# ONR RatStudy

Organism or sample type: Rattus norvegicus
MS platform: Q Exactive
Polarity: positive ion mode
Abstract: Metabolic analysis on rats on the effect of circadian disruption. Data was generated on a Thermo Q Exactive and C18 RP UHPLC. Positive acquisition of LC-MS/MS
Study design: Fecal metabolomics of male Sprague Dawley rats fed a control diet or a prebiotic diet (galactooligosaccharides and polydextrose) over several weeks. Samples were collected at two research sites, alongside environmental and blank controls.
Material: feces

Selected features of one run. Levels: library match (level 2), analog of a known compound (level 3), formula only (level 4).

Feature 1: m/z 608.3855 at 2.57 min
**> 33 %** 89.0598 [C4H9O2+]; 133.0859 [C6H13O3+]
**8–33 %** 87.0442 [C4H7O2+]; 177.1121 [C8H17O4+]
**≤ 8 %** 73.0651 [C4H9O+]; 90.0630; 131.0703; 134.0894; 175.0967; 221.1390 [C10H21O5+]; 447.3471
Assignment: Tentative: HO-PEG13-OH (C26H54O14, [M+NH4]+), C(O)COCCOCCOCCOCCOCCOCCOCCOCCOCCOCCOCCOCCO, or a close isomer.

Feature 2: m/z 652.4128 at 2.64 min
**> 33 %** 89.0598 [C4H9O2+]; 133.0859 [C6H13O3+]
**8–33 %** 87.0442 [C4H7O2+]; 177.1121 [C8H17O4+]; 329.1472
**≤ 8 %** 90.0632; 131.0703 [C6H11O3+]; 134.0893; 164.0708; 175.0965 [C8H15O4+]; 182.0812; 299.1090; 347.1577; 447.3458
Assignment: Tentative: HO-PEG14-OH (C28H58O15, [M+NH4]+), OCCOCCOCCOCCOCCOCCOCCOCCOCCOCCOCCOCCOCCOCCO, or a close isomer.

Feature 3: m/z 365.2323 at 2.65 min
**> 33 %** 311.1996 [C21H27O2+ (3 H2O lost)]; 329.2108 [C21H29O3+ (2 H2O lost)]; 347.2217 [C21H31O4+ (H2O lost)]; 365.2326 [C21H33O5+ precursor]
**8–33 %** 81.0701 [C6H9+]; 95.0856 [C7H11+]; 105.0699 [C8H9+]; 107.0855 [C8H11+]; 109.0648 [C7H9O+]; 119.0855 [C9H11+]; 121.1011; 123.0805 [C8H11O+]; 131.0855 [C10H11+]; 133.1011 [C10H13+]; 143.0856 [C11H11+]; 145.1012 [C11H13+]; 147.1169 [C11H15+]; 157.1012 [C12H13+]; 159.1170 [C12H15+]; 169.1011 [C13H13+]; 183.1168 [C14H15+]; 205.1221 [C13H17O2+]; 251.1794 [C19H23+]; 265.1946 [C20H25+]; 283.2047 [C20H27O+ (CH6O4 lost)]; 293.1874; 312.2031; 330.2140
Assignment: C21H33O5+; most likely C21H32O5 as [M+H]+. No structure assigned. (p = 0.84).
Candidates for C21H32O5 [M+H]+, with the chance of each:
- 3a,11b,21-Trihydroxy-20-oxo-5b-pregnan-18-al, CC12CCC(O)CC1CCC1C2C(O)CC2(C=O)C(C(=O)CO)CCC12, p=0.27
- Tetrahydrocortisone, CC12CCC(O)CC1CCC1C2C(=O)CC2(C)C1CCC2(O)C(=O)CO, p=0.16
- Tetrahydroaldosterone, CC12CCC(O)CC1CCC1C2C2CC3(C(O)O2)C(C(=O)CO)CCC13, p=0.05
- something else, p=0.52

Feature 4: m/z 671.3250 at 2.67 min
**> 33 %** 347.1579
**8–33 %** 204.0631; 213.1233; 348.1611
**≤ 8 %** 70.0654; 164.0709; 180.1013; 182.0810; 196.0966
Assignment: No confident match or formula.

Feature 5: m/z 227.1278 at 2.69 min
**> 33 %** 139.0389 [C7H7O3+ (C5H12O lost)]; 191.1068 [C12H15O2+ (2 H2O lost)]; 209.1171 [C12H17O3+ (H2O lost)]; 227.1265 [C12H19O4+ precursor]
**8–33 %** 69.0702 [C5H9+]; 81.0700 [C6H9+]; 83.0856 [C6H11+]; 93.0699 [C7H9+]; 95.0855 [C7H11+]; 97.0284 [C5H5O2+]; 97.0647 [C6H9O+]; 107.0491 [C7H7O+]; 107.0855 [C8H11+]; 121.1010; 131.0856 [C10H11+ (C2H8O4 lost)]; 135.1166 [C10H15+ (C2H4O4 lost)]; 139.0749 [C8H11O2+ (C4H8O2 lost)]; 145.1012 [C11H13+ (CH6O4 lost)]; 155.0704 [C8H11O3+ (C4H8O lost)]; 157.0862 [C8H13O3+ (C4H6O lost)]; 163.1119 [C11H15O+ (CH2O2 + H2O lost)]; 163.9408; 167.0702 [C9H11O3+ (C3H8O lost)]; 173.0957 [C12H13O+ (3 H2O lost)]; 181.1222 [C11H17O2+ (CH2O2 lost)]; 192.1003; 210.1210
**≤ 8 %** 111.0807 [C7H11O+]
Assignment: C12H19O4+; most likely C12H18O4 as [M+H]+. No structure assigned. (p = 0.94)

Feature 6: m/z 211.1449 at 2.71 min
**> 33 %** 124.0757 [C7H10NO+ (C4H9NO lost)]; 126.0913 [C7H12NO+ (C4H7NO lost)]; 138.0913 [C8H12NO+ (C3H7NO lost)]; 166.1227 [C10H16NO+ (CH3NO lost)]; 194.1175 [C11H16NO2+ (NH3 lost)]; 211.1442 [C11H19N2O2+ precursor]
**8–33 %** 55.0547 [C4H7+]; 83.0857 [C6H11+]; 107.0855 [C8H11+]; 124.1120 [C8H14N+ (C3H5NO2 lost)]; 152.1069 [C9H14NO+ (C2H5NO lost)]; 167.1263; 193.1343 [C11H17N2O+ (H2O lost)]
**≤ 8 %** 69.0702 [C5H9+]; 81.0701; 96.0445; 96.0808 [C6H10N+]; 97.0649 [C6H9O+]; 123.1042; 125.0791; 138.1274 [C9H16N+ (C2H3NO2 lost)]; 139.0947; 147.1168; 148.1117 [C10H14N+ (CH5NO2 lost)]; 149.0961 [C10H13O+ (CH6N2O lost)]; 151.1117 [C10H15O+ (CH4N2O lost)]; 176.1067 [C11H14NO+ (H2O + NH3 lost)]; 195.1210
Assignment: The ion is C11H19N2O2+. (p = 0.98)

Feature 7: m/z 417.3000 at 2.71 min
**> 33 %** 81.0701 [C6H9+]; 83.0857 [C6H11+]; 93.0700 [C7H9+]; 95.0856 [C7H11+]; 129.0910 [C7H13O2+]; 145.1011 [C11H13+]; 157.1015 [C12H13+]; 381.2794 [C26H37O2+ (2 H2O lost)]; 399.2903 [C26H39O3+ (H2O lost)]; 417.3000 [C26H41O4+ precursor]
**8–33 %** 105.0701 [C8H9+]; 107.0857 [C8H11+]; 109.1013 [C8H13+]; 111.0803 [C7H11O+]; 113.0961 [C7H13O+]; 119.0856 [C9H11+]; 121.1013; 126.0914; 131.0857 [C10H11+]; 133.1012 [C10H13+]; 143.0851 [C11H11+]; 159.1171 [C12H15+]; 211.1482 [C16H19+]; 223.1487 [C17H19+]; 225.1642 [C17H21+]; 251.1792; 363.2685 [C26H35O+ (3 H2O lost)]; 382.2840
Assignment: Formula only (level 4): ion C26H41O4+; adduct uncertain.

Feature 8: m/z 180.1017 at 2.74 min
**> 33 %** 180.1019 [C10H14NO2+ precursor]
**8–33 %** 120.0807 [C8H10N+ (C2H4O2 lost)]; 135.0803 [C9H11O+ (CH3NO lost)]; 138.0912 [C8H12NO+ (C2H2O lost)]
**≤ 8 %** 55.0184 [C3H3O+]; 56.9652; 67.0545 [C5H7+]; 79.0544 [C6H7+]; 81.0700 [C6H9+ (C4H5NO2 lost)]; 91.0543 [C7H7+ (C3H7NO2 lost)]; 93.0699 [C7H9+ (C3H5NO2 lost)]; 95.0855 [C7H11+ (C3H3NO2 lost)]; 97.9914; 105.0699 [C8H9+ (C2H5NO2 lost)]; 107.0854 [C8H11+ (C2H3NO2 lost)]; 110.0964 [C7H12N+ (C3H2O2 lost)]; 111.9683; 117.0698 [C9H9+ (CH5NO2 lost)]; 119.0855 [C9H11+ (CH3NO2 lost)]; 121.0648 [C8H9O+ (C2H5NO lost)]; 121.0884; 121.1010; 123.0803 [C8H11O+ (C2H3NO lost)]; 135.1166; 136.1120 [C9H14N+ (CO2 lost)]; 162.0914 [C10H12NO+ (H2O lost)]; 163.0753 [C10H11O2+ (NH3 lost)]; 163.1115
Assignment: The ion is C10H14NO2+. (p = 0.99)

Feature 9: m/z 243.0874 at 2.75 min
**> 33 %** 243.0875 [C12H11N4O2+ precursor]
**8–33 %** 172.0869 [C10H10N3+ (C2HNO2 lost)]; 216.0769 [C11H10N3O2+ (HCN lost)]
**≤ 8 %** 81.0699; 119.0854; 147.0803; 161.0965; 173.0903; 174.1024; 179.1067; 189.0907; 190.0969; 194.1174; 198.0658 [C11H8N3O+ (CH3NO lost)]; 200.0817 [C11H10N3O+ (HNCO lost)]; 207.1015; 217.0801; 218.0925
Assignment: C12H10N4O2, seen as [M+H]+. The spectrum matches lumichrome, Cc1cc2nc3[nH]c(=O)[nH]c(=O)c3nc2cc1C (MSI level 2).

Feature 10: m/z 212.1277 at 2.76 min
**> 33 %** 83.0857 [C6H11+]; 126.0913 [C7H12NO+ (C4H6O2 lost)]; 166.1226 [C10H16NO+ (CH2O2 lost)]; 194.1174 [C11H16NO2+ (H2O lost)]; 212.1282 [C11H18NO3+ precursor]
**8–33 %** 55.0547 [C4H7+]; 69.0702 [C5H9+]; 81.0700 [C6H9+]; 93.0699 [C7H9+]; 95.0855 [C7H11+]; 97.0648 [C6H9O+]; 97.1013 [C7H13+]; 107.0855 [C8H11+]; 121.1012; 124.0757 [C7H10NO+ (C4H8O2 lost)]; 124.1121 [C8H14N+ (C3H4O3 lost)]; 138.0912 [C8H12NO+ (C3H6O2 lost)]; 138.1277 [C9H16N+ (C2H2O3 lost)]; 147.1167; 149.0963 [C10H13O+ (CH5NO2 lost)]; 152.1069 [C9H14NO+ (C2H4O2 lost)]
**≤ 8 %** 98.0602 [C5H8NO+]; 105.0698 [C8H9+]; 127.0948; 135.1165 [C10H15+ (CH3NO3 lost)]; 149.1325; 175.1121; 195.1208
Assignment: The ion is C11H18NO3+. (p = 1.00)

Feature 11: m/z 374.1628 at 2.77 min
**> 33 %** 259.1326 [C16H19O3+]; 321.1152 [C17H21O4S+ (2 H2O + NH3 lost)]
**8–33 %** 186.1038 [C13H14O+•]; 241.1223 [C16H17O2+]; 260.1359; 293.1199 [C16H21O3S+ (CH7NO3 lost)]; 322.1184
**≤ 8 %** 86.0965; 179.0705; 187.1079; 199.1114; 213.1274; 214.1349; 232.0939; 241.0529 [C11H13O4S+]; 242.1276; 265.0888 [C14H17O3S+]; 294.1226
Assignment: C17H28NO6S+; most likely C17H24O6S as [M+NH4]+. No structure assigned. (p = 0.95)

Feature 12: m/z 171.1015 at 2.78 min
**> 33 %** 55.0547 [C4H7+]; 83.0856 [C6H11+ (C3H4O3 lost)]; 97.1012 [C7H13+ (C2H2O3 lost)]
**8–33 %** 67.0546 [C5H7+]; 69.0338 [C4H5O+]; 69.0702 [C5H9+]; 79.0544 [C6H7+ (C3H8O3 lost)]; 81.0700 [C6H9+ (C3H6O3 lost)]; 98.1045; 107.0855 [C8H11+ (CH2O2 + H2O lost)]; 125.0960 [C8H13O+ (CH2O2 lost)]
**≤ 8 %** 55.0184 [C3H3O+]; 56.0581; 59.0496; 83.0493 [C5H7O+ (C4H8O2 lost)]; 84.0889; 93.0699 [C7H9+ (C2H6O3 lost)]; 101.0961; 108.0888; 111.0805; 126.0994; 135.0804; 148.9772
Assignment: The ion is C9H15O3+. Likely class: Lactones. (p = 1.00)
